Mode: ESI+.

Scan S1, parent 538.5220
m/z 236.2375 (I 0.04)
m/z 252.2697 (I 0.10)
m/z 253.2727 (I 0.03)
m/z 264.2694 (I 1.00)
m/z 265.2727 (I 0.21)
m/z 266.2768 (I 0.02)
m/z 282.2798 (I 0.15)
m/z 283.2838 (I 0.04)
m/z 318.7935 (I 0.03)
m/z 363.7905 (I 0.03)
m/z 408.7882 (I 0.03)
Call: Cer 18:1;O2/16:0, C34H67NO3, [M+H]+; ceramide by its class-specific fragments. Double-bond positions are not determined. It comes off at 10.6 min.
Fragment ions: m/z 282.2798 C18H36NO+; m/z 264.2694 C18H34N+; m/z 252.2697 C17H34N+; m/z 236.2375 C16H30N+

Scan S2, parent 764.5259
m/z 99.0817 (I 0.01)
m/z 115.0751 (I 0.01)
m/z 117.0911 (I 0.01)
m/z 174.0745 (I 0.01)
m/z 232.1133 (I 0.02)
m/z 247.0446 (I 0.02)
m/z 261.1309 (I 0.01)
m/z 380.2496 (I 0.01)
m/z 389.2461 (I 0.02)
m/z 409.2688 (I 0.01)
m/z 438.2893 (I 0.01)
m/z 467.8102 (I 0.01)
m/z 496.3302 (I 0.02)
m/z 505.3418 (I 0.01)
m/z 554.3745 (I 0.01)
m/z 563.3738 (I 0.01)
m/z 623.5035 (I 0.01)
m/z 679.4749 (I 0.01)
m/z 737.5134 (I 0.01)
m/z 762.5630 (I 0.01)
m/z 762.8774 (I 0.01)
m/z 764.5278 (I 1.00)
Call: Lipid: PE 38:6 (C43H74NO8P, [M+H]+). Only the total of carbons and double bonds is known. It comes off at 10.7 min.
Fragment ions: m/z 764.5278 C43H75NO8P+ (precursor); m/z 737.5134 C42H74O8P+; m/z 679.4749 C39H68O7P+; m/z 623.5035 C41H67O4+; m/z 563.3738 C29H56O8P+; m/z 505.3418 C30H50O4P+; m/z 232.1133 C17H14N+; m/z 174.0745 C7H12NO4+; m/z 117.0911 C6H13O2+; m/z 115.0751 C6H11O2+; m/z 99.0817 C6H11O+

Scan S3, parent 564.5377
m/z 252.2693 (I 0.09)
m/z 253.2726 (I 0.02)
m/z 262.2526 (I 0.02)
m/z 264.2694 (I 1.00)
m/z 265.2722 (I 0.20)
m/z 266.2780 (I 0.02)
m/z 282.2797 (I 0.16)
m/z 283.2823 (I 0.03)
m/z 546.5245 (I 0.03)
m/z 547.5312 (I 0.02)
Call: Level 3: Cer 18:1;O2/18:1 | C36H69NO3 | [M+H]+. It comes off at 10.7 min.
Fragment ions: m/z 282.2797 C18H36NO+; m/z 264.2694 C18H34N+; m/z 252.2693 C17H34N+

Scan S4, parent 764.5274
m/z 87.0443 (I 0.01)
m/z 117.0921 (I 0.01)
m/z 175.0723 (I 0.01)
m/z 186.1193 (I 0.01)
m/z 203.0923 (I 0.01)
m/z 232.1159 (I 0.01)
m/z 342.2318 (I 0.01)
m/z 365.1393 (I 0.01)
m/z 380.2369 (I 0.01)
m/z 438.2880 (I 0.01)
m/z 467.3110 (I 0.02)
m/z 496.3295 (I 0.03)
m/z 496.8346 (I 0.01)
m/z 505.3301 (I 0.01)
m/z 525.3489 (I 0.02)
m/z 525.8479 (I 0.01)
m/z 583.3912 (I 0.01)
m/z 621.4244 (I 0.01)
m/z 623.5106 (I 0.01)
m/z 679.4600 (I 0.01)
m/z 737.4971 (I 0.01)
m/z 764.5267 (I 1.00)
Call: PE 38:6, C43H74NO8P, [M+H]+; phosphatidylethanolamine by its class-specific fragments. Only the total of carbons and double bonds is known. It comes off at 10.7 min.
Fragment ions: m/z 764.5267 C43H75NO8P+ (precursor); m/z 621.4244 C36H62O6P+; m/z 525.3489 C26H54O8P+; m/z 505.3301 C26H50O7P+; m/z 232.1159 C10H18NO5+; m/z 203.0923 C9H15O5+; m/z 117.0921 C6H13O2+; m/z 87.0443 C4H7O2+

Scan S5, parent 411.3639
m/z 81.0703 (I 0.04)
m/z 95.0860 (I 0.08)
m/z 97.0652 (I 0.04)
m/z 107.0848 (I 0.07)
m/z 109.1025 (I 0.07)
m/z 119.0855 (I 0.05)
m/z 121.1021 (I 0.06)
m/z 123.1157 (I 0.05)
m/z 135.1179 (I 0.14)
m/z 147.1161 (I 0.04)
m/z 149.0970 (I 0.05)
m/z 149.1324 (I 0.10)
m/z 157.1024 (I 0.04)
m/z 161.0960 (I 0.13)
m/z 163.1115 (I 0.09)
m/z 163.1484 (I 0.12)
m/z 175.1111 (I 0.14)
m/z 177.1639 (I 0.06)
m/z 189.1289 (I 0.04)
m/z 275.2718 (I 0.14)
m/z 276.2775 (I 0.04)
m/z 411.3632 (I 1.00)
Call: Level 3: related to the [M+H]+ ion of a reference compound, CC(C)CCCC(C)C1CCC2C3=CC=C4CC(=O)CCC4(C)C3CCC21C, with +C2H4 (+28.0313 Da). Ion C29H47O+, neutral C29H46O. The formula is firmer than the structure. It comes off at 10.3 min.
Fragment ions: m/z 411.3632 C29H47O+ (precursor); m/z 275.2718 C20H35+; m/z 189.1289 C13H17O+; m/z 177.1639 C13H21+; m/z 175.1111 C12H15O+; m/z 163.1484 C12H19+; m/z 163.1115 C11H15O+; m/z 161.0960 C11H13O+; m/z 157.1024 C12H13+; m/z 149.1324 C11H17+; m/z 149.0970 C10H13O+; m/z 147.1161 C11H15+; m/z 135.1179 C10H15+; m/z 123.1157 C9H15+; m/z 121.1021 C9H13+; m/z 119.0855 C9H11+; m/z 109.1025 C8H13+; m/z 107.0848 C8H11+; m/z 97.0652 C6H9O+; m/z 95.0860 C7H11+

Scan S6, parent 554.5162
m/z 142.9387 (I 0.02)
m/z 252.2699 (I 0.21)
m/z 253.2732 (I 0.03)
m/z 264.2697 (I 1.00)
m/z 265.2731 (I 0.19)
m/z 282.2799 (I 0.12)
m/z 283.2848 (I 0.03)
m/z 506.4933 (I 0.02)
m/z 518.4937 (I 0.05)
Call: C34H68NO4+; most likely C34H67NO4 as [M+H]+. No structure assigned. Likely class: Sphingolipids. Estimated probability 1.00. It comes off at 10.2 min.
Fragment ions: m/z 518.4937 C34H64NO2+; m/z 282.2799 C18H36NO+; m/z 264.2697 C18H34N+; m/z 252.2699 C17H34N+

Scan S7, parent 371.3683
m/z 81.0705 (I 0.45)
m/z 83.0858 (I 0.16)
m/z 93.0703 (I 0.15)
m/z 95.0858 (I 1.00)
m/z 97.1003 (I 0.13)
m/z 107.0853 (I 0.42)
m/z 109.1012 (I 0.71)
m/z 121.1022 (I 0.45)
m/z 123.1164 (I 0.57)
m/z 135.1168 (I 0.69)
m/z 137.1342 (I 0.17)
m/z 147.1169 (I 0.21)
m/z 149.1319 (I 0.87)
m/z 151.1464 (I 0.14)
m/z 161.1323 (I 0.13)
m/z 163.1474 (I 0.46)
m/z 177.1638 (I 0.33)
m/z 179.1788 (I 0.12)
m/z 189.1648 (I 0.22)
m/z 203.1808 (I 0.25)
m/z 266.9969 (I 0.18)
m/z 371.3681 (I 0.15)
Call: Composition C27H47+; not identified further. Likely class: Steroids and steroid derivatives. Estimated probability 1.00. It comes off at 10.3 min.
Fragment ions: m/z 371.3681 C27H47+ (precursor); m/z 203.1808 C15H23+; m/z 189.1648 C14H21+; m/z 179.1788 C13H23+; m/z 177.1638 C13H21+; m/z 163.1474 C12H19+; m/z 161.1323 C12H17+; m/z 151.1464 C11H19+; m/z 149.1319 C11H17+; m/z 147.1169 C11H15+; m/z 137.1342 C10H17+; m/z 135.1168 C10H15+; m/z 123.1164 C9H15+; m/z 121.1022 C9H13+; m/z 109.1012 C8H13+; m/z 107.0853 C8H11+; m/z 97.1003 C7H13+; m/z 95.0858 C7H11+; m/z 93.0703 C7H9+; m/z 83.0858 C6H11+; m/z 81.0705 C6H9+

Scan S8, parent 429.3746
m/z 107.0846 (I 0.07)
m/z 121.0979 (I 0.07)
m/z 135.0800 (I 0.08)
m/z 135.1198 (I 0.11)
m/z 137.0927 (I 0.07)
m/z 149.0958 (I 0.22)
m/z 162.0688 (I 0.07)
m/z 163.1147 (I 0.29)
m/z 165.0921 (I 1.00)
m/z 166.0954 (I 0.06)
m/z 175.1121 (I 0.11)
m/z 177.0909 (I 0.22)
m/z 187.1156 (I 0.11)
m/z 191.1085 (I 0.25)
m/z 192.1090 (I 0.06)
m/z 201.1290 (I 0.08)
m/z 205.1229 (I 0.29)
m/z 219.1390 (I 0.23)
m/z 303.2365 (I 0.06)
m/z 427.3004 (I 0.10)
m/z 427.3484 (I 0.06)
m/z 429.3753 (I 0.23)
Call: Composition C29H49O2+; not identified further. Likely class: Prenol lipids. Estimated probability 0.98. It comes off at 10.0 min.
Fragment ions: m/z 429.3753 C29H49O2+ (precursor); m/z 219.1390 C14H19O2+; m/z 205.1229 C13H17O2+; m/z 201.1290 C14H17O+; m/z 191.1085 C12H15O2+; m/z 177.0909 C11H13O2+; m/z 175.1121 C12H15O+; m/z 165.0921 C10H13O2+; m/z 149.0958 C10H13O+; m/z 135.0800 C9H11O+; m/z 107.0846 C8H11+
Ranked candidates for C29H48O2 [M+H]+: Cc1c(C)c2c(c(C)c1O)CCC(C)(C=CCC(C)CCCC(C)CCCC(C)C)O2, p=26%; not listed, p=74%

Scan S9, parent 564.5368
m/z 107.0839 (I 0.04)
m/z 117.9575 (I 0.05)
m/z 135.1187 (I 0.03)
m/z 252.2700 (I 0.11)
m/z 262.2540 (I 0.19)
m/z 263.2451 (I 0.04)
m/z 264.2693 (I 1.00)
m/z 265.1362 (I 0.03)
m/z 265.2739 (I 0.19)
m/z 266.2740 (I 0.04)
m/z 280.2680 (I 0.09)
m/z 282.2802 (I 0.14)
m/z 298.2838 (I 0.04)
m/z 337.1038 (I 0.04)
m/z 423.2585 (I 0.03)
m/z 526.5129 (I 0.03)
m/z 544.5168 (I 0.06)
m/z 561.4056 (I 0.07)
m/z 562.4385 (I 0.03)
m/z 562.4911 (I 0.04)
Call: [M+H]+ of Cer 18:1;O2/18:1, C36H69NO3 (rule-based lipid annotation). Double-bond positions are not determined. It comes off at 10.1 min.
Fragment ions: m/z 282.2802 C18H36NO+; m/z 264.2693 C18H34N+; m/z 262.2540 C18H32N+; m/z 252.2700 C17H34N+

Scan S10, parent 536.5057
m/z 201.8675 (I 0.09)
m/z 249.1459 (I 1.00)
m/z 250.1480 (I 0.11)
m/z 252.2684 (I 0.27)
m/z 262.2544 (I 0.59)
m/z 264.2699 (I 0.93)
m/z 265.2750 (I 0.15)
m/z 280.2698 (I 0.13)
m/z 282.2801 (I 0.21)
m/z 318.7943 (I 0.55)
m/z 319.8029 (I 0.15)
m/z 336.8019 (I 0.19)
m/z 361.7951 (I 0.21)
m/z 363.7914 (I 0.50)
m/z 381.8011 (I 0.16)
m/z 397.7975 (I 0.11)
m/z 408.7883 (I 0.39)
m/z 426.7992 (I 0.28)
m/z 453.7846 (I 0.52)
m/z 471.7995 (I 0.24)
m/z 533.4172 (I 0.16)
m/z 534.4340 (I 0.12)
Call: Cer 34:2;O2, C34H65NO3, [M+H]+; ceramide by its class-specific fragments. Only the total of carbons and double bonds is known. It comes off at 10.2 min.
Fragment ions: m/z 282.2801 C18H36NO+; m/z 264.2699 C18H34N+; m/z 262.2544 C18H32N+; m/z 252.2684 C17H34N+

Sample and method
Sample origin: Homo sapiens
Acquired on: maXis
Study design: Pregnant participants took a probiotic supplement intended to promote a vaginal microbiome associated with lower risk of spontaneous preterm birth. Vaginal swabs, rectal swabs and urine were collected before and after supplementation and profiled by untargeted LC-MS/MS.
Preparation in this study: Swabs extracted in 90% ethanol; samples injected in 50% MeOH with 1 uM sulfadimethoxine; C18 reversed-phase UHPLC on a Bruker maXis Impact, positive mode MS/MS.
Treatment: before probiotic supplement
Method: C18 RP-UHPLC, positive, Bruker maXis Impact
Clinical group: pregnant
Material: rectal swab
Title: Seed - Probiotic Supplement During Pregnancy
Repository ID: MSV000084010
